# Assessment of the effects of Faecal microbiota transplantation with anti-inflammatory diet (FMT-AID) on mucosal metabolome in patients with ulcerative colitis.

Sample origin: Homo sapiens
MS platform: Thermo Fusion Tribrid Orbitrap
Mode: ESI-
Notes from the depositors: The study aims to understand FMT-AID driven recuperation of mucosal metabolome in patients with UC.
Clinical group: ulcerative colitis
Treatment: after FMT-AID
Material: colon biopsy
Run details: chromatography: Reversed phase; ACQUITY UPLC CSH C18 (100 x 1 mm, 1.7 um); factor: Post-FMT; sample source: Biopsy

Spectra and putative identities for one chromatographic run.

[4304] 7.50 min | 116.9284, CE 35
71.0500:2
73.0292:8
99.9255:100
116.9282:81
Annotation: No annotation.

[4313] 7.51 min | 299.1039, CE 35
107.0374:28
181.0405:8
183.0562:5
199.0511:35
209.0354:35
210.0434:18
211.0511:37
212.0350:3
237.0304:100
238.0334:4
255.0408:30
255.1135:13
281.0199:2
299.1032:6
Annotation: C16H15N2O4-; most likely C16H16N2O4 as [M-H]-. No structure assigned. (p = 0.96).
Ranked candidates for C16H16N2O4 [M-H]-: 0.22 NPPB, O=C(O)c1cc([N+](=O)[O-])ccc1NCCCc1ccccc1 | 0.78 none of these
Assigned peaks: 107.0374 C6H5NO-• | 183.0562 C11H7N2O- | 199.0511 C11H7N2O2- | 211.0511 C12H7N2O2- (C4H8O2 lost) | 255.0408 C13H7N2O4- (C3H8 lost) | 255.1135 C15H15N2O2- (CO2 lost) | 299.1032 C16H15N2O4- (precursor)

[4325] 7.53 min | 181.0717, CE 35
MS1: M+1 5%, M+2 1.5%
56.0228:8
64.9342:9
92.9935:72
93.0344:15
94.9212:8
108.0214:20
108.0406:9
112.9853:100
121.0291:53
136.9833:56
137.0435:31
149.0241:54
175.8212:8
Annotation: No confident match or formula.

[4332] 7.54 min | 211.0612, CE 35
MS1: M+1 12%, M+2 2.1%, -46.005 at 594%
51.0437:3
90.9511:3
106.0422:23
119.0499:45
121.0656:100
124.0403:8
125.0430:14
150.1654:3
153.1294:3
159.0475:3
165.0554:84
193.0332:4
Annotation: Ion formula C10H11O5-; adduct and structure open. Class: Phenylpropanoic acids. (p = 1.00).
Assigned peaks: 106.0422 C7H6O-• | 119.0499 C8H7O- (C2H4O4 lost) | 121.0656 C8H9O- (C2H2O4 lost) | 165.0554 C9H9O3- (CH2O2 lost)

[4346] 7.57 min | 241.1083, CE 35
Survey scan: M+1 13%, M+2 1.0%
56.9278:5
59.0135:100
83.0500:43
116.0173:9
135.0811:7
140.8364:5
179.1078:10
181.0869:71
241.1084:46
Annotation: Ion formula C12H17O5-; adduct and structure open. (p = 1.00).
Assigned peaks: 59.0135 C2H3O2- | 83.0500 C5H7O- | 135.0811 C9H11O- | 179.1078 C11H15O2- (CH2O3 lost) | 181.0869 C10H13O3- (C2H4O2 lost) | 241.1084 C12H17O5- (precursor)

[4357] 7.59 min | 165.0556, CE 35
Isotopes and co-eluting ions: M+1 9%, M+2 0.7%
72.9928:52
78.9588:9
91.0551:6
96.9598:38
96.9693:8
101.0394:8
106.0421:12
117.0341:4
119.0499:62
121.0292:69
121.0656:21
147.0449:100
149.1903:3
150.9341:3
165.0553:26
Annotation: Level 3: C9H10O3 | [M-H]- | 3-phenyllactic acid or isomer | O=C(O)C(O)Cc1ccccc1. Compound class: Phenylpropanoic acids. May be an in-source fragment of 4332.
Assigned peaks: 72.9928 C2HO3- (C7H8 lost) | 91.0551 C7H7- (C2H2O3 lost) | 101.0394 C8H5- (CH2O2 + H2O lost) | 117.0341 C8H5O- (CH4O2 lost) | 119.0499 C8H7O- (CH2O2 lost) | 147.0449 C9H7O2- (H2O lost) | 165.0553 C9H9O3- (precursor)

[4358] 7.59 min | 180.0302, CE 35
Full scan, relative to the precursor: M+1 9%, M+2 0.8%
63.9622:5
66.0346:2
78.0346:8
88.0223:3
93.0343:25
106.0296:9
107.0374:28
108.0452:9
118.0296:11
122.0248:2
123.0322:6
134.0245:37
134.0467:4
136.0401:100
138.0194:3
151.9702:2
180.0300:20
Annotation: Ion formula C8H6NO4-; adduct and structure open. (p = 1.00).
Assigned peaks: 78.0346 C5H4N- | 93.0343 C6H5O- (C2HNO3 lost) | 106.0296 C6H4NO- (C2H2O3 lost) | 107.0374 C6H5NO-• | 108.0452 C6H6NO- (C2O3 lost) | 118.0296 C7H4NO- (CH2O3 lost) | 134.0245 C7H4NO2- (CH2O2 lost) | 136.0401 C7H6NO2- (CO2 lost) | 180.0300 C8H6NO4- (precursor)

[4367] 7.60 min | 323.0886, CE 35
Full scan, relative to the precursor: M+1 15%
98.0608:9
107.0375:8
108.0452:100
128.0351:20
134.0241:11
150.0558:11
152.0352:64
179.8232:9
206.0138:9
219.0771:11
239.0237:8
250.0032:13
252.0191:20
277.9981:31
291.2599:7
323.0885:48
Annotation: C14H15N2O7-; most likely C14H16N2O7 as [M-H]-. No structure assigned. Class: Carboxylic acids and derivatives. (p = 0.96).
Ranked candidates for C14H16N2O7 [M-H]-: 0.11 CC(=O)NC(CCC(=O)Nc1ccc(O)c(C(=O)O)c1)C(=O)O (in silico) | 0.89 none of these
Assigned peaks: 98.0608 C5H8NO- | 108.0452 C6H6NO- | 128.0351 C5H6NO3- | 134.0241 C7H4NO2- | 150.0558 C8H8NO2- | 152.0352 C7H6NO3- | 219.0771 C11H11N2O3- | 323.0885 C14H15N2O7- (precursor)

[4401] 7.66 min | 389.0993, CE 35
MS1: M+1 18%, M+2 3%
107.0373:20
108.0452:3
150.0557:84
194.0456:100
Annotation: Ion formula C18H17N2O8-; adduct and structure open. Class: Benzene and substituted derivatives. (p = 1.00).
Assigned peaks: 107.0373 C6H5NO-• | 150.0557 C8H8NO2- | 194.0456 C9H8NO4-

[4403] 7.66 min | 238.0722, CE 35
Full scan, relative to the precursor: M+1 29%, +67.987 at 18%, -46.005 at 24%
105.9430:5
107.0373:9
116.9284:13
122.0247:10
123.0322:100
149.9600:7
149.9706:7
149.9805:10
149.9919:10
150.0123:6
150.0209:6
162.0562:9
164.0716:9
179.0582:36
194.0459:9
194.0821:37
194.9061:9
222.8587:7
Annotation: Ion formula C11H12NO5-; adduct and structure open. (p = 0.99).
Assigned peaks: 122.0247 C6H4NO2- | 123.0322 C6H5NO2-• | 162.0562 C9H8NO2- (C2H4O3 lost) | 164.0716 C9H10NO2- (C2H2O3 lost) | 179.0582 C9H9NO3-• | 194.0459 C9H8NO4- (C2H4O lost) | 194.0821 C10H12NO3- (CO2 lost)

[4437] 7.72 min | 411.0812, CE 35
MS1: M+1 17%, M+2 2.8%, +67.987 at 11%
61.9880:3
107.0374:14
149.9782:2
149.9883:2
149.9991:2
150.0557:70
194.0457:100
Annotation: Ion formula C18H16N2NaO8-; adduct and structure open. Another ion of the same compound would help confirm this. (p = 0.98).
Assigned peaks: 107.0374 C6H5NO-• | 150.0557 C8H8NO2- | 194.0457 C9H8NO4-

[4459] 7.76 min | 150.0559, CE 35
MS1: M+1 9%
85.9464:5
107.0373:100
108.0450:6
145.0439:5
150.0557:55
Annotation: C8H8NO2-; most likely C8H9NO2 as [M-H]-. No structure assigned. (p = 0.98).
Ranked candidates for C8H9NO2 [M-H]-: 0.48 Acetaminophen, CC(=O)Nc1ccc(O)cc1 | 0.52 none of these
Assigned peaks: 107.0373 C6H5NO-• | 108.0450 C6H6NO- (C2H2O lost) | 150.0557 C8H8NO2- (precursor)

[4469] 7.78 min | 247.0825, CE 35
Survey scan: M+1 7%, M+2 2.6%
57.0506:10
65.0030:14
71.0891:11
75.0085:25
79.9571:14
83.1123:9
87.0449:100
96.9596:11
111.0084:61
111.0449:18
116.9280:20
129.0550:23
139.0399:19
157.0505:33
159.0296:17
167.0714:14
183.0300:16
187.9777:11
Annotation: C10H15O7-; most likely C10H16O7 as [M-H]-. No structure assigned. Class: Carboxylic acids and derivatives. (p = 0.97).
Ranked candidates for C10H16O7 [M-H]-: 0.49 CCOC(=O)CC(O)(CC(=O)OCC)C(=O)O | 0.19 5-ethoxy-3-ethoxycarbonyl-3-hydroxy-5-oxopentanoic acid, CCOC(=O)CC(O)(CC(=O)O)C(=O)OCC | 0.32 none of these
Assigned peaks: 65.0030 C4HO- | 75.0085 C2H3O3- | 87.0449 C4H7O2- | 111.0084 C5H3O3- | 111.0449 C6H7O2- | 129.0550 C6H9O3- | 139.0399 C7H7O3- | 157.0505 C7H9O4- (C3H6O3 lost) | 159.0296 C6H7O5- (C4H8O2 lost) | 167.0714 C9H11O3- (CH4O4 lost) | 183.0300 C8H7O5- (C2H8O2 lost)

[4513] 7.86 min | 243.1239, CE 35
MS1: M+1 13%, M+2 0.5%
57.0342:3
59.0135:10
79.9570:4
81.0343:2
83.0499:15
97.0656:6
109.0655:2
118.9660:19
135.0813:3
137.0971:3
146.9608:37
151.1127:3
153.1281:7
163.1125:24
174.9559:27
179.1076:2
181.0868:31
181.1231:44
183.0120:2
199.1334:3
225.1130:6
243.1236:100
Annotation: C12H19O5-; most likely C12H20O5 as [M-H]-. No structure assigned. (p = 0.98).
Assigned peaks: 57.0342 C3H5O- | 59.0135 C2H3O2- | 81.0343 C5H5O- | 83.0499 C5H7O- | 97.0656 C6H9O- | 109.0655 C7H9O- | 135.0813 C9H11O- | 137.0971 C9H13O- | 151.1127 C10H15O- (C2H4O4 lost) | 153.1281 C10H17O- (C2H2O4 lost) | 163.1125 C11H15O- (CH4O4 lost) | 179.1076 C11H15O2- (CH2O2 + H2O lost) | 181.0868 C10H13O3- (C2H6O2 lost) | 181.1231 C11H17O2- (CH2O3 lost) | 199.1334 C11H19O3- (CO2 lost) | 225.1130 C12H17O4- (H2O lost) | 243.1236 C12H19O5- (precursor)

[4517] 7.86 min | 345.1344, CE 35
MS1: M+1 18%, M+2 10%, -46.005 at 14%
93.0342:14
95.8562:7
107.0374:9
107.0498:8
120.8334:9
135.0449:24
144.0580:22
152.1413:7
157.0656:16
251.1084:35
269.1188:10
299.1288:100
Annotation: Ion formula C19H21O6-; adduct and structure open. (p = 1.00).
Assigned peaks: 93.0342 C6H5O- | 107.0498 C7H7O- | 135.0449 C8H7O2- | 144.0580 C10H8O-• | 157.0656 C11H9O- | 299.1288 C18H19O4- (CH2O2 lost)

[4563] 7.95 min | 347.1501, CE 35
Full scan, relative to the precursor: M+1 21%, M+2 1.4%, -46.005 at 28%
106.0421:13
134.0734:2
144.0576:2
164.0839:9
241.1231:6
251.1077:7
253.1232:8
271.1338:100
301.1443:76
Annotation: Ion formula C19H23O6-; adduct and structure open. (p = 1.00).
Assigned peaks: 106.0421 C7H6O-• | 241.1231 C16H17O2- | 251.1077 C17H15O2- (C2H8O4 lost) | 253.1232 C17H17O2- (C2H6O4 lost) | 271.1338 C17H19O3- (C2H4O3 lost) | 301.1443 C18H21O4- (CH2O2 lost)

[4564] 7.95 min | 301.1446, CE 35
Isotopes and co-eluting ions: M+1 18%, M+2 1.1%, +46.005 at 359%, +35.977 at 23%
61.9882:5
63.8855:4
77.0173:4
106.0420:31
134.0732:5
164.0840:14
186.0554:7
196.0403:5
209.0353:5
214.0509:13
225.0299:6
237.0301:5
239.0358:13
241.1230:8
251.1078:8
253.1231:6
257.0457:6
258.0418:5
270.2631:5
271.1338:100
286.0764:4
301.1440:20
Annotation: Ion formula C18H21O4-; adduct and structure open. (p = 0.98).
Assigned peaks: 106.0420 C7H6O-• | 164.0840 C10H12O2-• | 241.1230 C16H17O2- (C2H4O2 lost) | 251.1078 C17H15O2- (CH6O2 lost) | 253.1231 C17H17O2- (CH4O2 lost) | 271.1338 C17H19O3- (CH2O lost) | 301.1440 C18H21O4- (precursor)

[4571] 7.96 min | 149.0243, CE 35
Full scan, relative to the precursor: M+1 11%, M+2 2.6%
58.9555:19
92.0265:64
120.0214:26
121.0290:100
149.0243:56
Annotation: Ion formula C8H5O3-; adduct and structure open. (p = 0.99).
Assigned peaks: 92.0265 C6H4O-• | 120.0214 C7H4O2-• | 121.0290 C7H5O2- (CO lost) | 149.0243 C8H5O3- (precursor)

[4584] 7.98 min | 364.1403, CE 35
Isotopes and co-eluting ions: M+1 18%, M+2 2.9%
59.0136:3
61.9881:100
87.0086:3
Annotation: Formula only (level 4): ion C18H22NO7-; adduct uncertain.

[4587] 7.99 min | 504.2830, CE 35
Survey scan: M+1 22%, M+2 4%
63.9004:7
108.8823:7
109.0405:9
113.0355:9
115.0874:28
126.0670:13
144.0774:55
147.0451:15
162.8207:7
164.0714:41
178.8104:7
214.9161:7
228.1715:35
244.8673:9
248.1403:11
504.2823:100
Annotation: C25H38N5O6-; most likely C25H39N5O6 as [M-H]-. No structure assigned. Class: Polypeptides. (p = 0.97).
Assigned peaks: 109.0405 C5H5N2O- | 113.0355 C4H5N2O2- | 115.0874 C5H11N2O- | 126.0670 C5H8N3O- | 144.0774 C5H10N3O2- | 147.0451 C9H7O2- | 164.0714 C9H10NO2- | 228.1715 C11H22N3O2- | 248.1403 C13H18N3O2- | 504.2823 C25H38N5O6- (precursor)

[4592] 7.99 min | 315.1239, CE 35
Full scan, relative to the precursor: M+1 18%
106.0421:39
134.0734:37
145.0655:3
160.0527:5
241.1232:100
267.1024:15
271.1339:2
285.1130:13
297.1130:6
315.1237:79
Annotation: C18H19O5-; most likely C18H20O5 as [M-H]-. No structure assigned. (p = 0.99).
Ranked candidates for C18H20O5 [M-H]-: 0.17 O=C(O)CCc1cc(O)cc(C(CO)Cc2cccc(O)c2)c1 | 0.83 none of these
Assigned peaks: 106.0421 C7H6O-• | 134.0734 C9H10O-• | 241.1232 C16H17O2- (C2H2O3 lost) | 267.1024 C17H15O3- (CH4O2 lost) | 285.1130 C17H17O4- (CH2O lost) | 297.1130 C18H17O4- (H2O lost) | 315.1237 C18H19O5- (precursor)

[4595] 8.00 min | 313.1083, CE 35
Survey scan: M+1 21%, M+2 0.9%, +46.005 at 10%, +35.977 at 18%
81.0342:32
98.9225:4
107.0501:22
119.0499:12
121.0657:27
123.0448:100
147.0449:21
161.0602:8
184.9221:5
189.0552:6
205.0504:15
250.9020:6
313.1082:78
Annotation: Ion formula C18H17O5-; adduct and structure open. (p = 1.00).
Assigned peaks: 81.0342 C5H5O- | 107.0501 C7H7O- | 119.0499 C8H7O- | 121.0657 C8H9O- | 123.0448 C7H7O2- | 147.0449 C9H7O2- | 161.0602 C10H9O2- | 189.0552 C11H9O3- | 205.0504 C11H9O4- | 313.1082 C18H17O5- (precursor)

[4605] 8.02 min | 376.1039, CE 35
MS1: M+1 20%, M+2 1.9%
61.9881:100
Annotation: Ion formula probably C18H18NO8-. (p = 0.51)

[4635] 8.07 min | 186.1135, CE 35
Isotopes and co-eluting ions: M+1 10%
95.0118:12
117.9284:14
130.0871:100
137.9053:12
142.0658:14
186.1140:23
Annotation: C9H16NO3-; most likely C9H17NO3 as [M-H]-. No structure assigned. (p = 0.91).
Assigned peaks: 130.0871 C6H12NO2- (C3H4O lost) | 186.1140 C9H16NO3- (precursor)

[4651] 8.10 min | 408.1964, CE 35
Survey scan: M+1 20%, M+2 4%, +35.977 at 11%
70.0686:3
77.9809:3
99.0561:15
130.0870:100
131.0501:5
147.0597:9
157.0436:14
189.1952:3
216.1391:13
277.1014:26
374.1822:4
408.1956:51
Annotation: Ion formula C20H30N3O4S-; adduct and structure open. Class: Polypeptides. (p = 1.00).
Assigned peaks: 99.0561 C4H7N2O- | 130.0870 C6H12NO2- | 131.0501 C9H7O- | 147.0597 C5H11N2OS- | 157.0436 C6H9N2OS- | 216.1391 C14H18NO- | 277.1014 C14H17N2O2S- | 408.1956 C20H30N3O4S- (precursor)
